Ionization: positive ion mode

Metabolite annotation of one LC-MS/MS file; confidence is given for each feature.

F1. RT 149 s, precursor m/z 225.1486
123.0806 = 100 C8H11O+ loss of C5H10O2;
149.0963 = 88 C10H13O+ loss of C3H8O2;
99.0441 = 86 C5H7O2+ loss of C8H14O;
121.1014 = 68 C9H13+ loss of C4H8O3;
207.1492 = 64;
119.0858 = 58 C9H11+ loss of C4H10O3;
207.1380 = 55 C13H19O2+ loss of H2O;
139.0757 = 50 C8H11O2+ loss of C5H10O;
161.1325 = 45 C12H17+ loss of CH2O2 + H2O;
107.0856 = 40 C8H11+ loss of C5H10O3;
143.1069 = 36 C8H15O2+ loss of C5H6O;
167.0704 = 35 C9H11O3+ loss of C4H10;
109.0650 = 33 C7H9O+ loss of C6H12O2;
165.1275 = 31 C11H17O+ loss of C2H4O2;
71.0494 = 31 C4H7O+ loss of C9H14O2;
125.0963 = 30 C8H13O+ loss of C5H8O2;
93.0699 = 28 C7H9+ loss of C6H12O3;
111.0805 = 25 C7H11O+ loss of C6H10O2
Ion formula C13H21O3+; adduct and structure open.

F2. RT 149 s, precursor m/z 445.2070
265.1434 = 100 C15H21O4+ loss of C6H12O6;
193.0864 = 26 C11H13O3+;
247.1329 = 22 C15H19O3+ loss of C6H14O7;
111.0442 = 21 C6H7O2+;
266.1468 = 18;
175.0756 = 15 C11H11O2+;
199.1122 = 11 C14H15O+;
147.0807 = 9 C10H11O+;
159.1169 = 9 C12H15+;
187.1121 = 9 C13H15O+;
217.1224 = 8 C14H17O2+;
159.0805 = 8 C11H11O+;
145.1014 = 8 C11H13+;
95.0492 = 7 C6H7O+;
211.1120 = 7 C15H15O+;
119.0857 = 7 C9H11+;
105.0700 = 6 C8H9+;
189.0913 = 6 C12H13O2+
[M+H]+ of C21H32O10; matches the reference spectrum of CC(C=CC1(O)C2(C)COC1(C)CC(OC1OC(CO)C(O)C(O)C1O)C2)=CC(=O)O. Isomers are not excluded.

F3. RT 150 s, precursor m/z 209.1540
99.0441 = 100 C5H7O2+ loss of C8H14;
153.0912 = 95 C9H13O2+ loss of C4H8;
133.1014 = 66 C10H13+ loss of C3H8O2;
151.1120 = 54 C10H15O+ loss of C3H6O;
109.0649 = 44 C7H9O+ loss of C6H12O;
71.0495 = 43 C4H7O+ loss of C9H14O;
119.0857 = 37 C9H11+ loss of C4H10O2;
93.0699 = 36 C7H9+ loss of C6H12O2;
99.0805 = 36 C6H11O+ loss of C7H10O;
131.0858 = 31 C10H11+ loss of C3H10O2;
107.0856 = 30 C8H11+ loss of C5H10O2;
123.0806 = 29 C8H11O+ loss of C5H10O;
135.0807 = 27 C9H11O+ loss of C4H10O;
173.1328 = 24 C13H17+ loss of 2 H2O;
105.0700 = 24 C8H9+ loss of C5H12O2;
121.1014 = 22 C9H13+ loss of C4H8O2;
83.0857 = 21 C6H11+ loss of C7H10O2;
149.0962 = 21 C10H13O+ loss of C3H8O
Ion formula C13H21O2+; adduct and structure open.

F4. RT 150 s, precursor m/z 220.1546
185.1176 = 100 C10H17O3+ loss of H2O + NH3;
121.1014 = 59 C9H13+ loss of CH9NO4;
139.1122 = 32 C9H15O+ loss of CH7NO3;
167.1068 = 30 C10H15O2+ loss of 2 H2O + NH3;
123.1170 = 19 C9H15+ loss of CH7NO4;
71.0495 = 14 C4H7O+ loss of C6H15NO3;
81.0702 = 13 C6H9+ loss of C4H13NO4;
95.0857 = 12 C7H11+ loss of C3H11NO4;
145.1017 = 11;
119.0859 = 11 C9H11+ loss of CH11NO4;
204.1393 = 11;
149.0966 = 11 C10H13O+ loss of H9NO3;
95.0606 = 10;
186.1212 = 9;
111.0809 = 9 C7H11O+ loss of C3H11NO3;
163.1121 = 9;
113.0600 = 8 C6H9O2+ loss of C4H13NO2;
107.0858 = 8 C8H11+ loss of C2H11NO4
Likely formula C10H18O4 ([M+NH4]+, ion C10H22NO4+).

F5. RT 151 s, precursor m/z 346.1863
107.0492 = 100 C7H7O+;
149.0962 = 42 C10H13O+ loss of C6H15NO6;
85.0285 = 18 C4H5O2+;
108.0526 = 8;
187.1444 = 8;
86.0965 = 6;
127.0392 = 5 C6H7O3+;
145.0498 = 5 C6H9O4+;
173.0600 = 5 C11H9O2+ loss of C5H19NO5;
150.0996 = 4;
215.1066 = 4;
97.0285 = 4;
55.0548 = 3;
233.1171 = 3;
233.0809 = 2;
197.0965 = 2;
99.0441 = 2;
265.1432 = 2
Ion formula C16H28NO7+; adduct and structure open.

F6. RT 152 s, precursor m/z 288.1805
174.0764 = 100 C7H12NO4+ loss of C7H14O;
128.0709 = 66 C6H10NO2+ loss of C8H16O3;
242.1751 = 17 C13H24NO3+ loss of CH2O2;
146.0815 = 17 C6H12NO3+ loss of C8H14O2;
82.0653 = 14 C5H8N+;
175.0798 = 8;
98.0965 = 7 C6H12N+ loss of C8H14O5;
288.1794 = 6 C14H26NO5+ precursor;
209.1537 = 5 C13H21O2+ loss of CH5NO3;
127.0755 = 4 C7H11O2+ loss of C7H15NO3;
129.0742 = 4;
110.0602 = 4;
207.1381 = 4;
144.1024 = 3;
243.1785 = 3;
101.0598 = 3;
255.1228 = 3;
149.0963 = 2
Likely formula C14H25NO5 ([M+H]+, ion C14H26NO5+). Likely class: Carboxylic acids and derivatives.

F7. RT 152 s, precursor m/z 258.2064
258.2065 = 100 C14H28NO3+ precursor;
240.1958 = 44 C14H26NO2+ loss of H2O;
111.0806 = 17 C7H11O+ loss of C7H17NO2;
223.1330 = 12;
97.0649 = 11 C6H9O+ loss of C8H19NO2;
225.1123 = 10;
205.1225 = 10;
243.1227 = 10;
99.0441 = 8 C5H7O2+ loss of C9H21NO;
95.0856 = 8 C7H11+ loss of C7H17NO3;
179.1069 = 7;
101.0598 = 7 C5H9O2+ loss of C9H19NO;
241.1996 = 7;
123.0807 = 6 C8H11O+ loss of C6H17NO2;
139.0756 = 6 C8H11O2+ loss of C6H17NO;
207.1017 = 6;
95.0492 = 6 C6H7O+ loss of C8H21NO2;
163.1118 = 6 C11H15O+ loss of C3H13NO2
Likely formula C14H27NO3 ([M+H]+, ion C14H28NO3+).
Ranked candidates for C14H27NO3 [M+H]+: 0.12 CC1NC(CCCCCCCC(=O)O)CCC1O | 0.88 other

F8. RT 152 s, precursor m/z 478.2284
115.0391 = 100 C5H7O3+;
107.0492 = 70 C7H7O+;
97.0285 = 65 C5H5O2+;
133.0498 = 61 C5H9O4+;
87.0441 = 43 C4H7O2+;
69.0338 = 39 C4H5O+;
149.0599 = 35 C9H9O2+;
149.0963 = 35 C10H13O+;
85.0285 = 34 C4H5O2+;
173.0964 = 15 C12H13O+;
150.0763 = 14 C5H12NO4+;
203.0707 = 14 C12H11O3+;
191.1070 = 12 C12H15O2+;
145.0498 = 11 C6H9O4+;
245.1172 = 11 C15H17O3+;
173.0600 = 9 C11H9O2+;
215.1067 = 9 C14H15O2+;
131.0494 = 8 C9H7O+
[M+NH4]+ of C21H32O11; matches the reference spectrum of C1(O)C(OCC2OC(OC(C)CCc3ccc(O)cc3)C(O)C(O)C2O)OCC1(O)CO. Regioisomers cannot be ruled out by MS2.

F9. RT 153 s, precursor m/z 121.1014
93.0699 = 100 C7H9+ loss of C2H4;
121.1014 = 43 C9H13+ precursor;
79.0180 = 37;
105.0700 = 22 C8H9+ loss of CH4;
91.0542 = 18 C7H7+ loss of C2H6;
79.0544 = 18 C6H7+ loss of C3H6;
88.0232 = 14;
70.0129 = 12;
94.0732 = 9;
95.0492 = 8;
56.9653 = 7;
95.0855 = 5 C7H11+ loss of C2H2;
67.0546 = 4 C5H7+ loss of C4H6;
94.0652 = 4;
55.0547 = 4;
119.0858 = 3;
81.0700 = 3;
103.0543 = 3
Ion formula C9H13+; adduct and structure open.
Ranked candidates for C9H14O [M+H-H2O]+: 0.06 cyclonona-2,6-dien-1-ol, OC1C=CCCC=CCC1 | 0.05 2-methylocta-3,5,7-trien-2-ol, C=CC=CC=CC(C)(C)O | 0.89 other

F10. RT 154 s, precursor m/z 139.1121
95.0855 = 100 C7H11+ loss of C2H4O;
139.1120 = 77 C9H15O+ precursor;
93.0699 = 27 C7H9+ loss of C2H6O;
121.1013 = 20 C9H13+ loss of H2O;
97.0648 = 16 C6H9O+ loss of C3H6;
81.0700 = 16 C6H9+ loss of C3H6O;
69.0702 = 11 C5H9+ loss of C4H6O;
95.0491 = 9 C6H7O+ loss of C3H8;
67.0545 = 8 C5H7+ loss of C4H8O;
96.0889 = 8;
116.9663 = 7;
55.0547 = 6 C4H7+ loss of C5H8O;
111.9684 = 6;
111.1169 = 6 C8H15+ loss of CO;
79.0544 = 5 C6H7+ loss of C3H8O;
74.0967 = 4;
83.0493 = 4 C5H7O+ loss of C4H8;
110.0965 = 4
Ion formula C9H15O+; adduct and structure open.

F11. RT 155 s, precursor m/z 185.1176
85.0648 = 100 C5H9O+ loss of C5H8O2;
126.0915 = 53;
109.0649 = 39 C7H9O+ loss of C3H8O2;
107.0856 = 27 C8H11+ loss of C2H6O3;
167.1067 = 26 C10H15O2+ loss of H2O;
121.1013 = 20 C9H13+ loss of CH2O2 + H2O;
125.0963 = 18 C8H13O+ loss of C2H4O2;
149.0961 = 17 C10H13O+ loss of 2 H2O;
81.0700 = 13 C6H9+ loss of C4H8O3;
131.0857 = 11 C10H11+ loss of 3 H2O;
139.1120 = 9 C9H15O+ loss of CH2O2;
95.0855 = 8 C7H11+ loss of C3H6O3;
97.1012 = 8 C7H13+ loss of C3H4O3;
123.0806 = 8 C8H11O+ loss of C2H6O2;
79.0544 = 7 C6H7+ loss of C4H10O3;
93.0699 = 7 C7H9+ loss of C3H8O3;
83.0856 = 7 C6H11+ loss of C4H6O3;
86.0682 = 6
Ion formula C10H17O3+; adduct and structure open.

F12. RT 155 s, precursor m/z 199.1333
85.0649 = 100 C5H9O+ loss of C6H10O2;
123.0806 = 29 C8H11O+ loss of C3H8O2;
109.0649 = 21 C7H9O+ loss of C4H10O2;
151.0755 = 17 C9H11O2+ loss of C2H8O;
125.0963 = 12 C8H13O+ loss of C3H6O2;
165.0911 = 11 C10H13O2+ loss of CH6O;
107.0856 = 11 C8H11+ loss of C3H8O3;
167.1067 = 9 C10H15O2+ loss of CH4O;
95.0855 = 8 C7H11+ loss of C4H8O3;
71.0494 = 7 C4H7O+ loss of C7H12O2;
139.1120 = 7 C9H15O+ loss of C2H4O2;
149.0962 = 6 C10H13O+ loss of CH6O2;
121.1013 = 6 C9H13+ loss of C2H6O3;
86.0682 = 6;
105.0699 = 5 C8H9+ loss of C3H10O3;
81.0700 = 5 C6H9+ loss of C5H10O3;
95.0491 = 5 C6H7O+ loss of C5H12O2;
107.0492 = 4 C7H7O+ loss of C4H12O2
Likely formula C11H18O3 ([M+H]+, ion C11H19O3+).

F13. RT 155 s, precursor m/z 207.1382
95.0855 = 100 C7H11+ loss of C6H8O2;
123.0806 = 93 C8H11O+ loss of C5H8O;
149.0962 = 76 C10H13O+ loss of C3H6O;
121.1014 = 43 C9H13+ loss of C4H6O2;
207.1382 = 33 C13H19O2+ precursor;
107.0856 = 29 C8H11+ loss of C5H8O2;
119.0857 = 28 C9H11+ loss of C4H8O2;
133.1014 = 25 C10H13+ loss of C3H6O2;
151.1119 = 25 C10H15O+ loss of C3H4O;
99.0441 = 23 C5H7O2+ loss of C8H12;
85.0649 = 20 C5H9O+ loss of C8H10O;
189.1277 = 20 C13H17O+ loss of H2O;
125.0963 = 18 C8H13O+ loss of C5H6O;
161.1325 = 18 C12H17+ loss of CH2O2;
93.0699 = 17 C7H9+ loss of C6H10O2;
109.1013 = 17 C8H13+ loss of C5H6O2;
71.0494 = 17 C4H7O+ loss of C9H12O;
67.0546 = 16 C5H7+ loss of C8H12O2
Ion formula C13H19O2+; adduct and structure open.

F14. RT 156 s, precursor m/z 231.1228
83.0856 = 100 C6H11+ loss of C5H8O5;
175.0967 = 69 C8H15O4+ loss of C3H4O;
111.0805 = 55 C7H11O+ loss of C4H8O4;
231.1227 = 53 C11H19O5+ precursor;
213.1123 = 48 C11H17O4+ loss of H2O;
157.0859 = 44 C8H13O3+ loss of C3H6O2;
121.1013 = 33 C9H13+ loss of C2H6O5;
167.1067 = 31 C10H15O2+ loss of CH2O2 + H2O;
135.1170 = 29 C10H15+ loss of CH4O5;
55.0547 = 26 C4H7+ loss of C7H12O5;
184.1699 = 25;
149.0962 = 19 C10H13O+ loss of CH6O4;
69.0702 = 17 C5H9+ loss of C6H10O5;
139.0756 = 15 C8H11O2+ loss of C3H8O3;
85.0648 = 14 C5H9O+ loss of C6H10O4;
107.0856 = 14 C8H11+ loss of C3H8O5;
57.0339 = 13 C3H5O+ loss of C8H14O4;
93.0699 = 12 C7H9+ loss of C4H10O5
Ion formula C11H19O5+; adduct and structure open.

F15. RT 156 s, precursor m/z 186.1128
126.0915 = 100 C7H12NO+ loss of C2H4O2;
186.1127 = 35 C9H16NO3+ precursor;
83.0856 = 11 C6H11+ loss of C3H5NO3;
127.0948 = 8;
55.0547 = 5 C4H7+ loss of C5H9NO3;
85.0649 = 4 C5H9O+ loss of C4H7NO2;
138.0916 = 4;
109.0649 = 3;
168.1021 = 2;
170.1176 = 2
Ion formula C9H16NO3+; adduct and structure open.

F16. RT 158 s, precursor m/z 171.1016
111.0442 = 100 C6H7O2+ loss of C3H8O;
125.0963 = 67 C8H13O+ loss of CH2O2;
143.1069 = 63 C8H15O2+ loss of CO;
107.0856 = 39 C8H11+ loss of CH2O2 + H2O;
111.0805 = 39 C7H11O+ loss of C2H4O2;
153.0911 = 31 C9H13O2+ loss of H2O;
100.1121 = 29;
71.0494 = 23 C4H7O+ loss of C5H8O2;
93.0699 = 18 C7H9+ loss of C2H6O3;
83.0856 = 18 C6H11+ loss of C3H4O3;
55.0547 = 15 C4H7+ loss of C5H8O3;
109.1013 = 15 C8H13+ loss of CH2O3;
99.0441 = 13 C5H7O2+ loss of C4H8O;
171.1016 = 13 C9H15O3+ precursor;
97.1013 = 12 C7H13+ loss of C2H2O3;
81.0700 = 10 C6H9+ loss of C3H6O3;
83.0492 = 10 C5H7O+ loss of C4H8O2;
67.0546 = 10 C5H7+ loss of C4H8O3
Ion formula C9H15O3+; adduct and structure open.

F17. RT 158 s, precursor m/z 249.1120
249.1119 = 100 C14H17O4+ precursor;
159.0804 = 21 C11H11O+ loss of C3H6O3;
187.0757 = 16 C12H11O2+ loss of C2H6O2;
131.0858 = 14 C10H11+ loss of C4H6O4;
83.0856 = 11 C6H11+ loss of C8H6O4;
213.1122 = 9;
189.0913 = 9 C12H13O2+ loss of C2H4O2;
175.0968 = 8;
111.0805 = 7 C7H11O+ loss of C7H6O3;
204.0783 = 7 C12H12O3+•;
231.1018 = 7 C14H15O3+ loss of H2O;
129.0700 = 6 C10H9+ loss of C4H8O4;
161.0962 = 6 C11H13O+ loss of C3H4O3;
231.1226 = 6;
157.0859 = 5 C8H13O3+ loss of C6H4O;
121.1014 = 5 C9H13+ loss of C5H4O4;
167.1068 = 5 C10H15O2+ loss of C4H2O2;
149.0962 = 5 C10H13O+ loss of C4H4O3
Ion formula C14H17O4+; adduct and structure open.

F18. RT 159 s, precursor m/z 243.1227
179.1068 = 100 C11H15O2+ loss of CH2O2 + H2O;
119.0857 = 82 C9H11+ loss of C3H8O5;
165.0911 = 57 C10H13O2+ loss of C2H6O3;
161.0961 = 41 C11H13O+ loss of CH6O4;
137.0964 = 24 C9H13O+ loss of C3H6O4;
207.1018 = 21 C12H15O3+ loss of 2 H2O;
133.1014 = 18 C10H13+ loss of C2H6O5;
189.0913 = 17 C12H13O2+ loss of 3 H2O;
225.1121 = 14 C12H17O4+ loss of H2O;
180.1101 = 13;
167.1068 = 13 C10H15O2+ loss of C2H4O3;
194.1180 = 12;
149.0962 = 12 C10H13O+ loss of C2H6O4;
147.0806 = 11 C10H11O+ loss of C2H8O4;
107.0856 = 9 C8H11+ loss of C4H8O5;
121.1013 = 9 C9H13+ loss of C3H6O5;
120.0890 = 8;
166.0944 = 7
Ion formula C12H19O5+; adduct and structure open.

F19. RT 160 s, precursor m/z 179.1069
119.0858 = 100 C9H11+ loss of C2H4O2;
133.1015 = 44 C10H13+ loss of CH2O2;
179.1068 = 24 C11H15O2+ precursor;
91.0542 = 20 C7H7+ loss of C4H8O2;
123.0806 = 18 C8H11O+ loss of C3H4O;
137.0964 = 18 C9H13O+ loss of C2H2O;
161.0962 = 16 C11H13O+ loss of H2O;
121.1014 = 11 C9H13+ loss of C2H2O2;
105.0699 = 8 C8H9+ loss of C3H6O2;
120.0891 = 8;
111.9685 = 8;
107.0856 = 7 C8H11+ loss of C3H4O2;
93.0700 = 6 C7H9+ loss of C4H6O2;
117.0701 = 5 C9H9+ loss of C2H6O2;
121.0650 = 5 C8H9O+ loss of C3H6O;
79.0544 = 5 C6H7+ loss of C5H8O2;
85.0284 = 4 C4H5O2+ loss of C7H10;
135.0807 = 4 C9H11O+ loss of C2H4O
Ion formula C11H15O2+; adduct and structure open.

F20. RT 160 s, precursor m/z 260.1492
179.1068 = 100 C11H15O2+ loss of CH7NO3;
165.0911 = 54 C10H13O2+ loss of C2H9NO3;
225.1121 = 46 C12H17O4+ loss of H2O + NH3;
119.0857 = 39 C9H11+ loss of C3H11NO5;
207.1017 = 30 C12H15O3+ loss of 2 H2O + NH3;
161.0961 = 24 C11H13O+ loss of CH9NO4;
189.0913 = 19 C12H13O2+ loss of H9NO3;
243.1226 = 18 C12H19O5+ loss of NH3;
180.1101 = 15;
121.1014 = 12 C9H13+ loss of C3H9NO5;
137.0964 = 11 C9H13O+ loss of C3H9NO4;
133.1014 = 10 C10H13+ loss of C2H9NO5;
227.1277 = 8;
207.1383 = 8;
147.0807 = 7 C10H11O+ loss of C2H11NO4;
167.1068 = 7 C10H15O2+ loss of C2H7NO3;
226.1154 = 7;
166.0945 = 6
Ion formula C12H22NO5+; adduct and structure open.

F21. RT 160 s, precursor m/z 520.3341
89.0597 = 100 C4H9O2+;
133.0862 = 56 C6H13O3+;
177.1123 = 11 C8H17O4+;
87.0441 = 9 C4H7O2+;
90.0631 = 4;
134.0894 = 3;
131.0705 = 3 C6H11O3+
Level 2: undecaethylene glycol | C22H46O12 | [M+NH4]+ | O(CCO)CCOCCOCCOCCOCCOCCOCCOCCOCCOCCO Stereochemistry is not determined.

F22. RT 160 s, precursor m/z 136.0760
136.0760 = 100 C8H10NO+ precursor;
118.0652 = 31 C8H8N+ loss of H2O;
108.0808 = 30 C7H10N+ loss of CO;
93.0573 = 22 C6H7N+•;
109.0649 = 21 C7H9O+ loss of HCN;
91.0542 = 9 C7H7+ loss of CH3NO;
81.0700 = 4 C6H9+ loss of C2HNO;
95.0855 = 4;
119.0686 = 3;
109.0842 = 3;
110.0682 = 2;
94.0651 = 1 C6H8N+ loss of C2H2O;
94.0607 = 1;
67.0546 = 1;
92.0575 = 1;
107.0855 = 1
Ion formula C8H10NO+; adduct and structure open.

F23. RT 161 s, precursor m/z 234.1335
217.1069 = 100 C10H17O5+ loss of NH3;
173.0809 = 56 C8H13O4+ loss of C2H7NO;
155.0702 = 45 C8H11O3+ loss of C2H9NO2;
111.0441 = 35 C6H7O2+ loss of C4H13NO3;
218.1102 = 12;
199.0967 = 8 C10H15O4+ loss of H2O + NH3;
89.0596 = 6 C4H9O2+ loss of C6H11NO3;
101.0597 = 6 C5H9O2+ loss of C5H11NO3;
129.0547 = 6 C6H9O3+ loss of C4H11NO2;
174.0842 = 6;
83.0492 = 5 C5H7O+ loss of C5H13NO4;
156.0735 = 4;
55.0546 = 2;
112.0474 = 2
Ion formula C10H20NO5+; adduct and structure open.

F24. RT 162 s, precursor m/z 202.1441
167.1068 = 100 C10H15O2+ loss of H2O + NH3;
149.0963 = 35 C10H13O+ loss of 2 H2O + NH3;
107.0856 = 31 C8H11+ loss of C2H9NO3;
137.0600 = 19;
121.1013 = 15 C9H13+ loss of CH7NO3;
109.0649 = 12 C7H9O+ loss of C3H11NO2;
168.1101 = 12;
185.1175 = 12 C10H17O3+ loss of NH3;
111.0442 = 6 C6H7O2+ loss of C4H13NO;
139.1121 = 5 C9H15O+ loss of CH5NO2;
187.0968 = 5;
150.0996 = 4;
113.0598 = 4 C6H9O2+ loss of C4H11NO;
95.0855 = 4;
169.0861 = 3;
105.0700 = 3;
81.0700 = 3;
131.0858 = 3
Likely formula C10H16O3 ([M+NH4]+, ion C10H20NO3+).
Ranked candidates for C10H16O3 [M+NH4]+: 0.17 CC(=O)CCCCC1CCC(=O)O1 (in silico) | 0.03 CC(=O)CCC1CC(=O)OC1(C)C | 0.03 6,6-dimethyl-5-(2-oxopropyl)oxan-2-one, CC(=O)CC1CCC(=O)OC1(C)C | 0.77 other

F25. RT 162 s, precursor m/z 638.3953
89.0597 = 100 C4H9O2+;
133.0862 = 69 C6H13O3+;
87.0441 = 12 C4H7O2+;
177.1124 = 11 C8H17O4+;
145.0862 = 9 C7H13O3+;
101.0598 = 9 C5H9O2+;
90.0631 = 4;
134.0895 = 4;
57.0340 = 3;
131.0705 = 3;
189.1125 = 2;
215.1280 = 2;
99.0441 = 2
Likely formula C27H56O15 ([M+NH4]+, ion C27H60NO15+). Likely class: Glycerolipids.
Ranked candidates for C27H56O15 [M+NH4]+: 0.11 OCCOCCOCCOCCOCCOCCOCCOCCOCCOCCOCCOCOCCOCCO | 0.10 OCCOCCOCCOCCOCCOCCOCC(O)COCCOCCOCCOCCOCCOCCO (in silico) | 0.79 other

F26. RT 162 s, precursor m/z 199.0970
111.0442 = 100 C6H7O2+ loss of C4H8O2;
165.0912 = 51;
72.0811 = 27;
123.0807 = 21 C8H11O+ loss of C2H4O3;
155.0704 = 20 C8H11O3+ loss of C2H4O;
119.0858 = 18 C9H11+ loss of CH4O4;
137.0965 = 17 C9H13O+ loss of CH2O3;
147.0807 = 15;
89.0598 = 14 C4H9O2+ loss of C6H6O2;
183.1020 = 10;
199.0977 = 10 C10H15O4+ precursor;
95.0856 = 10 C7H11+ loss of C3H4O4;
93.0699 = 10 C7H9+ loss of C3H6O4;
128.9510 = 10;
85.0649 = 9 C5H9O+ loss of C5H6O3;
97.0649 = 9 C6H9O+ loss of C4H6O3;
91.0542 = 8 C7H7+ loss of C3H8O4;
107.0857 = 8 C8H11+ loss of C2H4O4
Tentative composition C10H15O4+.

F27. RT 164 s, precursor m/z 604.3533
89.0597 = 100 C4H9O2+;
133.0862 = 55 C6H13O3+;
87.0441 = 42 C4H7O2+;
99.0441 = 36 C5H7O2+;
155.0704 = 16 C8H11O3+;
111.0443 = 15 C6H7O2+;
69.0338 = 13 C4H5O+;
70.0654 = 10;
73.0287 = 9 C3H5O2+;
125.0599 = 8 C7H9O2+;
86.0964 = 8;
177.1125 = 7 C8H17O4+;
83.0493 = 7 C5H7O+;
131.0708 = 6 C6H11O3+;
72.0809 = 5;
90.0630 = 5;
84.0808 = 5;
129.1024 = 5
Likely formula C26H50O14 ([M+NH4]+, ion C26H54NO14+).
Ranked candidates for C26H50O14 [M+NH4]+: 0.11 OCCOCCOCCOCCOCCOC1COC2C(OCCOCCOCCOCCOCCO)COC12 (in silico) | 0.04 OCCOCCOCCOCCOCCOCCOC1COC2C(OCCOCCOCCOCCO)COC12 (in silico) | 0.85 other

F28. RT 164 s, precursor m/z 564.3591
89.0597 = 100 C4H9O2+;
133.0862 = 52 C6H13O3+;
87.0441 = 11 C4H7O2+;
177.1123 = 10 C8H17O4+;
90.0630 = 4;
134.0895 = 4;
131.0706 = 3 C6H11O3+
Formula C24H50O13, ion [M+NH4]+. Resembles dodecaethylene glycol (OCCOCCOCCOCCOCCOCCOCCOCCOCCOCCOCCOCCO) but not peak for peak; possibly an isomer.

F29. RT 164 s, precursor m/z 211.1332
151.1118 = 100 C10H15O+ loss of C2H4O2;
194.1180 = 74;
147.1170 = 46 C11H15+ loss of CH2O2 + H2O;
193.1228 = 38 C12H17O2+ loss of H2O;
169.0860 = 30 C9H13O3+ loss of C3H6;
99.0441 = 26 C5H7O2+ loss of C7H12O;
153.0911 = 25 C9H13O2+ loss of C3H6O;
175.1119 = 24 C12H15O+ loss of 2 H2O;
95.0855 = 23 C7H11+ loss of C5H8O3;
123.0806 = 22 C8H11O+ loss of C4H8O2;
125.0599 = 22 C7H9O2+ loss of C5H10O;
119.0857 = 22 C9H11+ loss of C3H8O3;
107.0856 = 20 C8H11+ loss of C4H8O3;
133.1014 = 19 C10H13+ loss of C2H6O3;
165.1274 = 18 C11H17O+ loss of CH2O2;
211.1329 = 17 C12H19O3+ precursor;
166.1227 = 17;
126.0916 = 16
Ion formula C12H19O3+; adduct and structure open.
